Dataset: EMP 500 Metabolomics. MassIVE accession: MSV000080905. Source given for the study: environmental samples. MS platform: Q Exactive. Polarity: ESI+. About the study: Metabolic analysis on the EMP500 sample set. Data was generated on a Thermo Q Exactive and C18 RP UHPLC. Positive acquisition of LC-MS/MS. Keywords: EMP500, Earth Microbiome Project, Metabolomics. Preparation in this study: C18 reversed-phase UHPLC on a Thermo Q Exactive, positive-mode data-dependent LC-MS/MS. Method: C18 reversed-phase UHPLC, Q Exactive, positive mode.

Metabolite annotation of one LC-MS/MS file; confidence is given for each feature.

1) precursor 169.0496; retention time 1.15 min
- 81.0701/5.5 C6H9+ (C2O4 lost)
- 84.9598/3.5
- 95.0856/2.3
- 107.0856/2.8
- 109.0648/7.0
- 111.0077/4.5 C5H3O3+ (C3H6O lost)
- 111.0442/3.5
- 123.0804/6.0
- 123.1169/2.3
- 126.0312/12.6 C6H6O3+•
- 141.0547/100.0 C7H9O3+ (CO lost)
- 142.0582/4.5
- 151.0754/3.6
- 169.0497/78.1 precursor
ID: The ion is C8H9O4+. Class: Organooxygen compounds. (p = 1.00)

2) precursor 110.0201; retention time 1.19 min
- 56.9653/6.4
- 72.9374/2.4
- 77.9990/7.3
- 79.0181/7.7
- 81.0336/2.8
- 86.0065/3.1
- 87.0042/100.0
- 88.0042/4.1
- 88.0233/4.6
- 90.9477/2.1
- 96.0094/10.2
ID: Unassigned.

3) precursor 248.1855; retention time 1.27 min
- 81.0701/4.4 C6H9+
- 85.0649/57.7 C5H9O+
- 95.0855/9.1 C7H11+
- 107.0856/14.6 C8H11+
- 109.0647/13.4 C7H9O+
- 121.1014/15.6
- 125.0964/7.9 C8H13O+
- 137.0595/15.4
- 139.1116/9.6 C9H15O+
- 149.0962/17.4 C10H13O+ (C2H13NO3 lost)
- 167.1069/100.0 C10H15O2+ (C2H11NO2 lost)
- 185.1173/35.8 C10H17O3+ (C2H9NO lost)
- 203.0237/7.9
- 224.9276/9.7
ID: C12H26NO4+; most likely C12H22O4 as [M+NH4]+. No structure assigned. (p = 0.95)

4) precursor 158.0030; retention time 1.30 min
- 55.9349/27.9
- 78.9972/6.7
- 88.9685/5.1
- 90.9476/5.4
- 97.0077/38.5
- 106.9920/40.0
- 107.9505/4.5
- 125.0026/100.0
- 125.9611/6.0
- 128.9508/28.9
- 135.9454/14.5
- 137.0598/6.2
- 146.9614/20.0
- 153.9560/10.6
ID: No confident match or formula.

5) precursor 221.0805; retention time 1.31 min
- 56.9653/36.2
- 73.0286/100.0 C3H5O2+
- 89.0598/48.7 C4H9O2+
- 137.0600/29.0 C8H9O2+ (C4H4O2 lost)
- 155.9747/76.6
- 156.9834/24.5
- 160.0759/83.4
- 163.0754/29.6 C10H11O2+ (C2H2O2 lost)
- 177.0546/30.2 C10H9O3+ (C2H4O lost)
- 177.0914/33.6 C11H13O2+ (CO2 lost)
- 177.9566/47.6
- 200.9722/45.2
- 205.0501/26.3 C11H9O4+ (CH4 lost)
- 205.0863/28.4
ID: The ion is C12H13O4+. (p = 0.96)

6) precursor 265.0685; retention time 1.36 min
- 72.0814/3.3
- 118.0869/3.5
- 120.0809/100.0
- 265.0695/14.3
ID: Unknown.

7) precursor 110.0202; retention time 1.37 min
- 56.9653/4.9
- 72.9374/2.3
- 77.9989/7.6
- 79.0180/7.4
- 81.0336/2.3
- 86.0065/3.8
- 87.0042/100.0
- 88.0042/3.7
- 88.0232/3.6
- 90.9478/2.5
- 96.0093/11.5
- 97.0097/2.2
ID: Unknown.

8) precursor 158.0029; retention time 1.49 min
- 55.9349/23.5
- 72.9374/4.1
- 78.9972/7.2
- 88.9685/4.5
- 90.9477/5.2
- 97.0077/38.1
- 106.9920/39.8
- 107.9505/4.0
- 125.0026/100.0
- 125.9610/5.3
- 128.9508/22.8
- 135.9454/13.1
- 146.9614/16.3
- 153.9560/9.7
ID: No annotation.

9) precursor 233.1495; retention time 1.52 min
- 60.0448/40.6 C2H6NO+
- 70.0290/4.9
- 86.0965/94.5 C5H12N+
- 87.0554/6.4 C3H7N2O+
- 104.0706/40.6
- 128.1073/6.3 C7H14NO+
- 146.1177/100.0 C7H16NO2+ (C3H5NO2 lost)
- 147.1210/3.9
- 173.0969/5.4
- 173.1286/67.7
- 202.1075/3.9 C9H16NO4+ (CH5N lost)
- 215.1074/4.1
- 216.1239/4.7 C10H18NO4+ (NH3 lost)
- 233.1493/13.9 precursor
ID: Level 3: related to the [M+H]+ ion of Ser-Ile, CCC(C)C(NC(=O)C(N)CO)C(=O)O, with +CH2 (+14.0157 Da). That gives C10H20N2O4 ([M+H]+). The formula is firmer than the structure.

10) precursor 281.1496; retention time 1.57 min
- 56.0499/2.8
- 74.0603/5.5 C3H8NO+
- 116.0707/12.8 C5H10NO2+
- 120.0809/100.0 C8H10N+
- 121.0844/2.9
- 134.0813/42.9 C5H12NO3+
- 144.0657/8.0 C6H10NO3+
- 263.1397/5.4 C14H19N2O3+ (H2O lost)
ID: C14H21N2O4+; most likely C14H20N2O4 as [M+H]+. No structure assigned. Class: Carboxylic acids and derivatives. (p = 1.00).
Chance of each structure for C14H20N2O4 [M+H]+: COC(=O)C(NC(=O)C(N)Cc1ccccc1)C(C)O (in silico) (21%) | other (79%)

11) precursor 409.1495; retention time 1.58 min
- 125.0598/71.4 C7H9O2+
- 135.0442/24.7 C8H7O2+
- 137.0599/52.3 C8H9O2+
- 149.0601/20.8 C9H9O2+
- 151.0391/100.0 C8H7O3+
- 153.0548/30.1 C8H9O3+
- 165.0547/24.1 C9H9O3+
- 167.0707/24.8 C9H11O3+
- 177.0546/22.2 C10H9O3+
- 178.0626/20.4 C10H10O3+•
- 191.0698/14.2 C11H11O3+
- 195.0655/28.9 C10H11O4+
- 203.0698/13.0 C12H11O3+
- 213.0760/29.8 C10H13O5+
ID: C20H25O9+; most likely C20H24O9 as [M+H]+. No structure assigned. (p = 0.96).
Chance of each structure for C20H24O9 [M+H]+: COc1cc(C(=O)C(CO)Oc2ccc(C(O)C(O)CO)cc2OC)ccc1O (in silico) (14%) | other (86%)

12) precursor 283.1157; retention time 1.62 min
- 89.0598/29.9 C4H9O2+
- 95.0490/14.8 C6H7O+
- 99.0441/18.5 C5H7O2+
- 133.0861/11.1
- 137.0598/12.0 C8H9O2+
- 151.0392/12.2 C8H7O3+
- 177.0914/10.6 C11H13O2+
- 191.1066/11.8 C12H15O2+ (H5NaO4 lost)
- 219.1014/12.8
- 247.1322/12.5
- 265.1067/21.0
- 265.1403/16.8
- 267.0857/13.1
- 283.1156/100.0 precursor
ID: The ion is C12H20NaO6+. This ion alone may not settle the call. (p = 0.92)

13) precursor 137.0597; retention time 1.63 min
- 55.9350/8.3
- 56.9653/6.2
- 67.0546/9.0 C5H7+ (C3H2O2 lost)
- 79.0545/6.0 C6H7+ (C2H2O2 lost)
- 81.0701/12.2 C6H9+ (C2O2 lost)
- 91.0543/10.3 C7H7+ (CH2O2 lost)
- 93.0699/7.3 C7H9+ (CO2 lost)
- 95.0491/10.1 C6H7O+ (C2H2O lost)
- 95.0858/8.0
- 109.0648/11.8 C7H9O+ (CO lost)
- 109.1013/6.3
- 122.0364/13.9 C7H6O2+•
- 128.9509/10.6
- 137.0598/100.0 precursor
ID: The ion is C8H9O2+. (p = 1.00).
Chance of each structure for C8H8O2 [M+H]+: 2,5-Dimethyl-1,4-benzoquinone, CC1=CC(=O)C(C)=CC1=O (15%) | Phenylacetic acid, O=C(O)Cc1ccccc1 (5%) | other (80%)

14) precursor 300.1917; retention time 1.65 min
- 70.0655/18.9 C4H8N+
- 72.0811/14.0 C4H10N+
- 86.0965/6.3 C5H12N+
- 89.0596/3.4
- 95.0492/3.5
- 116.0706/9.4 C5H10NO2+
- 130.0864/100.0 C6H12NO2+
- 131.0905/3.5
- 143.1180/18.8 C7H15N2O+
- 157.1335/4.6 C8H17N2O+
- 171.1129/4.1 C8H15N2O2+
- 187.1080/6.2 C8H15N2O3+
- 219.1016/2.2
- 265.1068/2.9
ID: C14H26N3O4+; most likely C14H25N3O4 as [M+H]+. No structure assigned. (p = 0.97)

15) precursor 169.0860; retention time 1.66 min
- 79.0544/20.3 C6H7+ (C3H6O3 lost)
- 81.0700/56.6 C6H9+ (C3H4O3 lost)
- 95.0855/79.0 C7H11+ (C2H2O3 lost)
- 105.0699/29.0 C8H9+ (CH2O2 + H2O lost)
- 107.0856/28.7 C8H11+ (CH2O3 lost)
- 109.0649/50.5 C7H9O+ (C2H4O2 lost)
- 111.0441/95.8 C6H7O2+ (C3H6O lost)
- 123.0804/100.0 C8H11O+ (CH2O2 lost)
- 123.1168/47.8
- 125.0598/41.3 C7H9O2+ (C2H4O lost)
- 141.0548/20.4 C7H9O3+ (C2H4 lost)
- 141.0910/31.6 C8H13O2+ (CO lost)
- 151.0754/41.0 C9H11O2+ (H2O lost)
- 169.0862/40.2 precursor
ID: The ion is C9H13O3+. (p = 1.00).
Chance of each structure for C9H12O3 [M+H]+: 3-methyl-2-(3-oxobutyl)-2H-furan-5-one, CC(=O)CCC1OC(=O)C=C1C (18%) | Epoxyoxophorone, CC1(C)CC(=O)C2OC2(C)C1=O (4%) | 2-(3-oxobutyl)cyclopentane-1,3-dione, CC(=O)CCC1C(=O)CCC1=O (3%) | CC(=O)CCC1=C(C)COC1=O (in silico) (3%) | other (72%)

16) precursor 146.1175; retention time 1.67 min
- 56.9653/5.7
- 69.0338/19.6 C4H5O+ (C3H11NO lost)
- 71.0495/5.4 C4H7O+ (C3H9NO lost)
- 83.0492/7.5 C5H7O+ (C2H9NO lost)
- 85.0285/11.8
- 86.0965/100.0 C5H12N+ (C2H4O2 lost)
- 97.0076/5.9
- 103.0392/7.6
- 118.0652/6.1
- 119.0857/8.6
- 122.0192/41.6
- 123.0230/4.7
- 123.9645/5.8
- 124.0150/21.7
ID: The ion is C7H16NO2+. (p = 1.00)

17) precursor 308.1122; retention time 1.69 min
- 85.0285/4.3 C4H5O2+
- 118.0652/18.7 C8H8N+
- 120.0809/10.3 C8H10N+
- 144.0656/2.5
- 146.0602/100.0 C9H8NO+
- 147.0635/4.4
- 162.0763/5.2 C6H12NO4+
- 308.1119/7.6 precursor
ID: The ion is C15H18NO6+. (p = 1.00)

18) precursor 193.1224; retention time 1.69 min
- 58.0656/20.0
- 59.0496/46.6 C3H7O+
- 93.0699/21.4 C7H9+
- 105.0699/16.3 C8H9+ (C4H8O2 lost)
- 107.0855/17.8 C8H11+ (C4H6O2 lost)
- 119.0855/11.6 C9H11+ (C3H6O2 lost)
- 133.1012/31.3
- 135.0440/48.2 C8H7O2+ (C4H10 lost)
- 135.0804/100.0 C9H11O+ (C3H6O lost)
- 147.0804/14.4 C10H11O+ (C2H6O lost)
- 147.1168/11.6
- 165.0549/11.4
- 175.1116/24.6 C12H15O+ (H2O lost)
- 193.1218/17.7 precursor
ID: The ion is C12H17O2+. (p = 1.00)

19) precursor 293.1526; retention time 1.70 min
- 56.0500/25.3 C3H6N+
- 74.0603/100.0 C3H8NO+
- 113.1075/4.9 C6H13N2+
- 141.1022/33.6 C7H13N2O+
- 146.1178/4.3 C7H16NO2+
- 169.1336/22.7 C9H17N2O+
- 182.1177/6.2 C10H16NO2+
- 201.1234/11.6 C9H17N2O3+ (C3H8OS lost)
- 229.1549/83.8 C11H21N2O3+ (CH4OS lost)
- 230.1594/5.6
- 233.1322/24.0 C10H21N2O2S+ (C2H4O2 lost)
- 247.0964/5.3
- 261.1265/6.3 C11H21N2O3S+ (CH4O lost)
- 293.1530/11.9 precursor
ID: C12H25N2O4S+; most likely C12H24N2O4S as [M+H]+. No structure assigned. Class: Carboxylic acids and derivatives. (p = 0.76)

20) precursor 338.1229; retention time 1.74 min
- 69.0338/4.1 C4H5O+
- 85.0285/21.2 C4H5O2+
- 97.0284/5.6 C5H5O2+
- 109.0286/3.0
- 127.0389/5.1 C6H7O3+
- 130.0652/100.0 C9H8N+
- 131.0691/3.8
- 144.0809/4.2 C10H10N+
- 172.0756/20.1 C11H10NO+
- 176.0708/99.0 C10H10NO2+
- 177.0742/4.7
- 188.0707/4.6 C11H10NO2+
- 218.0813/14.0 C12H12NO3+
- 302.1025/3.5
ID: The ion is C16H20NO7+. (p = 1.00)

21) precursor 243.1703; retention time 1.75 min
- 70.0654/13.1 C4H8N+
- 86.0965/29.2 C5H12N+
- 102.0913/3.5
- 123.0804/3.9
- 130.0863/100.0 C6H12NO2+
- 131.0901/3.0
- 243.1693/6.5 precursor
ID: C12H23N2O3+; most likely C12H22N2O3 as [M+H]+. No structure assigned. Class: Carboxylic acids and derivatives. (p = 0.97)

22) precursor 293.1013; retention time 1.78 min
- 131.0857/11.2
- 143.0859/8.0 C11H11+
- 145.1013/4.9
- 157.1013/12.8 C12H13+
- 159.1164/4.7
- 183.0803/7.3 C13H11O+
- 185.0962/5.8 C13H13O+
- 201.0913/10.0 C13H13O2+ (C2H4O4 lost)
- 229.0862/100.0 C14H13O3+ (CH2O2 + H2O lost)
- 230.0901/6.3
- 247.0966/42.5 C14H15O4+ (CH2O2 lost)
- 265.1067/15.0 C14H17O5+ (CO lost)
- 275.0916/8.9 C15H15O5+ (H2O lost)
- 293.1011/19.2 precursor
ID: The ion is C15H17O6+. (p = 0.98)

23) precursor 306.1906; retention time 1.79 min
- 71.0495/24.2 C4H7O+
- 93.0699/33.3 C7H9+
- 95.0491/31.8 C6H7O+
- 97.0650/30.4 C6H9O+
- 99.0441/39.9 C5H7O2+
- 101.0598/31.1 C5H9O2+
- 113.0599/31.5 C6H9O2+
- 123.0802/24.0 C8H11O+
- 125.0961/23.8 C8H13O+
- 139.0753/25.5 C8H11O2+
- 149.0962/50.2 C10H13O+
- 207.1380/100.0 C13H19O2+ (CH9NO4 lost)
- 214.1440/30.5 C11H20NO3+ (C3H8O3 lost)
- 225.1485/34.4 C13H21O3+ (CH7NO3 lost)
ID: The ion is C14H28NO6+. (p = 0.96)

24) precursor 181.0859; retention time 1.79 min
- 91.0543/14.7 C7H7+ (C3H6O3 lost)
- 93.0699/17.4 C7H9+ (C3H4O3 lost)
- 95.0492/23.7 C6H7O+ (C4H6O2 lost)
- 107.0856/21.9 C8H11+ (C2H2O3 lost)
- 119.0492/26.0 C8H7O+ (C2H6O2 lost)
- 121.0649/11.7 C8H9O+ (C2H4O2 lost)
- 121.1012/20.0
- 123.0805/10.1 C8H11O+ (C2H2O2 lost)
- 125.0599/13.2 C7H9O2+ (C3H4O lost)
- 135.0805/38.8 C9H11O+ (CH2O2 lost)
- 137.0598/100.0 C8H9O2+ (C2H4O lost)
- 151.0754/31.4 C9H11O2+ (CH2O lost)
- 163.0756/26.6 C10H11O2+ (H2O lost)
- 181.0859/34.3 precursor
ID: The ion is C10H13O3+. (p = 1.00)

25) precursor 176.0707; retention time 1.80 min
- 69.0339/15.4 C4H5O+
- 83.0492/10.5 C5H7O+ (C5H3NO lost)
- 97.0076/12.5
- 105.0700/12.4 C8H9+ (C2HNO2 lost)
- 106.9920/21.1
- 121.0646/10.1 C8H9O+ (C2HNO lost)
- 125.0026/61.4
- 128.9509/24.0
- 130.0652/100.0 C9H8N+ (CH2O2 lost)
- 131.0859/14.2
- 145.0286/17.8 C9H5O2+ (CH5N lost)
- 146.9613/16.4
- 158.0031/14.6
- 176.0700/25.3 precursor
ID: C10H10NO2+; most likely C10H9NO2 as [M+H]+. No structure assigned. (p = 0.92).
Chance of each structure for C10H9NO2 [M+H]+: 5-Hydroxyindoleacetaldehyde, O=CCc1c[nH]c2ccc(O)cc12 (7%) | Indole-3-acetic acid, O=C(O)Cc1c[nH]c2ccccc12 (5%) | other (88%)

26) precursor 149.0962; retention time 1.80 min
- 79.0545/8.2 C6H7+ (C4H6O lost)
- 91.0543/71.4 C7H7+ (C3H6O lost)
- 93.0700/22.1 C7H9+ (C3H4O lost)
- 99.0033/7.3
- 105.0699/7.1 C8H9+ (C2H4O lost)
- 107.0856/12.7 C8H11+ (C2H2O lost)
- 119.0857/31.7 C9H11+ (CH2O lost)
- 121.0649/32.6 C8H9O+ (C2H4 lost)
- 121.1014/11.6
- 122.0194/24.0
- 125.9613/5.5
- 131.0493/7.3
- 131.0856/24.5
- 149.0963/100.0 precursor
ID: The ion is C10H13O+. (p = 1.00)

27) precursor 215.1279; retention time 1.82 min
- 81.0700/16.4 C6H9+
- 95.0856/100.0 C7H11+
- 97.0649/22.9 C6H9O+
- 99.0441/18.5 C5H7O2+
- 123.0805/25.9 C8H11O+ (C3H8O3 lost)
- 127.1117/10.1 C8H15O+ (C3H4O3 lost)
- 137.0962/10.3 C9H13O+ (C2H6O3 lost)
- 151.1121/9.9 C10H15O+ (CH2O2 + H2O lost)
- 155.1068/17.9 C9H15O2+ (C2H4O2 lost)
- 165.0912/12.6 C10H13O2+ (CH6O2 lost)
- 179.1065/9.9 C11H15O2+ (2 H2O lost)
- 183.1012/10.3 C10H15O3+ (CH4O lost)
- 197.1171/11.0 C11H17O3+ (H2O lost)
- 215.1266/23.0 precursor
ID: The ion is C11H19O4+. (p = 0.99)

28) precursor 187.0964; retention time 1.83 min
- 79.0545/15.6 C6H7+
- 81.0701/30.0 C6H9+
- 95.0856/45.1 C7H11+ (C2H4O4 lost)
- 105.0700/13.6 C8H9+ (CH6O4 lost)
- 107.0856/8.2 C8H11+ (CH4O4 lost)
- 109.0649/10.5 C7H9O+ (C2H6O3 lost)
- 109.1013/13.2 C8H13+ (CH2O4 lost)
- 123.0805/100.0 C8H11O+ (CH2O2 + H2O lost)
- 123.1167/9.9
- 137.0600/11.9 C8H9O2+ (CH6O2 lost)
- 141.0911/16.9 C8H13O2+ (CH2O2 lost)
- 151.0755/20.3 C9H11O2+ (2 H2O lost)
- 153.0912/9.3
- 169.0863/7.3 C9H13O3+ (H2O lost)
ID: The ion is C9H15O4+. (p = 1.00)

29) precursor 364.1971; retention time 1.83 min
- 81.0701/2.9
- 85.0285/16.1 C4H5O2+
- 95.0855/2.8
- 97.0285/3.4
- 111.0441/15.6 C6H7O2+
- 121.1012/10.8
- 125.0598/4.4 C7H9O2+
- 127.0390/6.2 C6H7O3+
- 145.0497/9.4 C6H9O4+
- 149.0963/16.5 C10H13O+
- 163.0604/2.9
- 167.1069/100.0 C10H15O2+
- 168.1101/5.0
- 311.1484/2.7
ID: C16H30NO8+; most likely C16H26O8 as [M+NH4]+. No structure assigned. (p = 0.99)

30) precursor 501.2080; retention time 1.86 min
- 71.0494/48.4 C4H7O+
- 83.0493/7.2 C5H7O+
- 85.0285/79.7 C4H5O2+
- 111.0441/8.0 C6H7O2+
- 129.0547/30.0 C6H9O3+
- 130.0653/40.5 C9H8N+
- 137.0600/9.2
- 147.0652/7.2 C6H11O4+
- 172.0758/24.9 C11H10NO+
- 176.0708/100.0 C10H10NO2+
- 218.0816/43.7 C12H12NO3+
- 304.1184/6.8 C16H18NO5+
- 320.1135/6.7 C16H18NO6+
- 447.3489/5.6
ID: Level 3: related to the [M+NH4]+ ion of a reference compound, O=C(O)Cc1cn(C2OC(CO)C(O)C(O)C2OC2OC(CO)C(O)C(O)C2O)c2ccccc12, with -O (-15.9949 Da). Ion C22H33N2O11+, neutral C22H29NO11. Treat the relationship as a lead only.
